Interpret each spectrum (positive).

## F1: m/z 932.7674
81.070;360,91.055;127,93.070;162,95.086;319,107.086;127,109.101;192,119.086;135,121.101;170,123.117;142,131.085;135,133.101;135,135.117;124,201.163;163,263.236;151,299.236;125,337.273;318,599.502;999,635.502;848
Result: Level 3: TG 57:9 | C60H98O6 | [M+NH4]+. Sum composition; the individual chains are not resolved. RT = 15.5 min Collision energy 25.
Peaks:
- 81.070 C6H9+
- 91.055 C7H7+
- 93.070 C7H9+
- 95.086 C7H11+
- 107.086 C8H11+
- 109.101 C8H13+
- 119.086 C9H11+
- 121.101 C9H13+
- 123.117 C9H15+
- 131.085 C10H11+
- 133.101 C10H13+
- 135.117 C10H15+
- 201.163 C15H21+
- 263.236 C18H31O+
- 337.273 C21H37O3+
- 599.502 C39H67O4+
- 635.502 C42H67O4+

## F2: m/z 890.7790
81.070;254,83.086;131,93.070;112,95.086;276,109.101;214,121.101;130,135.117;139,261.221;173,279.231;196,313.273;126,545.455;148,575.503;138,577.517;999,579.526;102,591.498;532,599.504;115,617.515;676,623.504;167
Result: Ion formula probably C55H104NO7+. RT = 15.5 min Collision energy 25.
Peaks:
- 81.070 C6H9+
- 83.086 C6H11+
- 93.070 C7H9+
- 95.086 C7H11+
- 109.101 C8H13+
- 121.101 C9H13+
- 135.117 C10H15+
- 261.221 C18H29O+
- 279.231 C18H31O2+
- 545.455 C35H61O4+
- 575.503 C37H67O4+
- 577.517 C37H69O4+
- 591.498 C37H67O5+
- 617.515 C39H69O5+

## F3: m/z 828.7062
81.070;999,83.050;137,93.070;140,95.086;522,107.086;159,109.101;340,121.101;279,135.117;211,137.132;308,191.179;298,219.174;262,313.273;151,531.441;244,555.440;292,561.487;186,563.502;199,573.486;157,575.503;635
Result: [M+NH4]+ of TG 49:5, C52H90O6 (rule-based lipid annotation). RT = 15.5 min Collision energy 25.
Peaks:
- 81.070 C6H9+
- 83.050 C5H7O+
- 93.070 C7H9+
- 95.086 C7H11+
- 107.086 C8H11+
- 109.101 C8H13+
- 121.101 C9H13+
- 135.117 C10H15+
- 137.132 C10H17+
- 191.179 C14H23+
- 219.174 C15H23O+
- 313.273 C19H37O3+
- 531.441 C34H59O4+
- 555.440 C36H59O4+
- 561.487 C36H65O4+
- 563.502 C36H67O4+
- 575.503 C37H67O4+

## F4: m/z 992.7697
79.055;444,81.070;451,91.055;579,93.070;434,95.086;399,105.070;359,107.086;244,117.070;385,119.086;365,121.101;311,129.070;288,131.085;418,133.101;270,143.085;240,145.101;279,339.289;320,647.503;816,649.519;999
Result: Ion C65H102NO6+, likely [M+NH4]+ of C65H98O6; structure open. Likely class: Glycerolipids. Confidence 0.97. RT = 15.5 min Collision energy 25.
Peaks:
- 79.055 C6H7+
- 81.070 C6H9+
- 91.055 C7H7+
- 93.070 C7H9+
- 95.086 C7H11+
- 105.070 C8H9+
- 107.086 C8H11+
- 117.070 C9H9+
- 119.086 C9H11+
- 121.101 C9H13+
- 129.070 C10H9+
- 131.085 C10H11+
- 133.101 C10H13+
- 143.085 C11H11+
- 145.101 C11H13+
- 339.289 C21H39O3+
- 647.503 C43H67O4+
- 649.519 C43H69O4+

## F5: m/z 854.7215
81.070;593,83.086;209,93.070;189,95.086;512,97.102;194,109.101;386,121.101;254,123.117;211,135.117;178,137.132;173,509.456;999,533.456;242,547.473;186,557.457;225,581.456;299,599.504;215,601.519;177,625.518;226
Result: triacylglycerol; TG 51:6; C54H92O6; [M+NH4]+. RT = 15.5 min Collision energy 25.
Peaks:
- 81.070 C6H9+
- 83.086 C6H11+
- 93.070 C7H9+
- 95.086 C7H11+
- 97.102 C7H13+
- 109.101 C8H13+
- 121.101 C9H13+
- 123.117 C9H15+
- 135.117 C10H15+
- 137.132 C10H17+
- 509.456 C32H61O4+
- 533.456 C34H61O4+
- 547.473 C35H63O4+
- 557.457 C36H61O4+
- 581.456 C38H61O4+
- 599.504 C39H67O4+
- 601.519 C39H69O4+
- 625.518 C41H69O4+

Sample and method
MS platform: Thermo Q Exactive Plus Orbitrap
Run type: pooled QC
Method: positive mode, reversed phase C18
This injection: material: Liver; chromatography: Reversed phase; ACQUITY UPLC CSH C18 (100 x 2.1mm,1.7um)
Dataset: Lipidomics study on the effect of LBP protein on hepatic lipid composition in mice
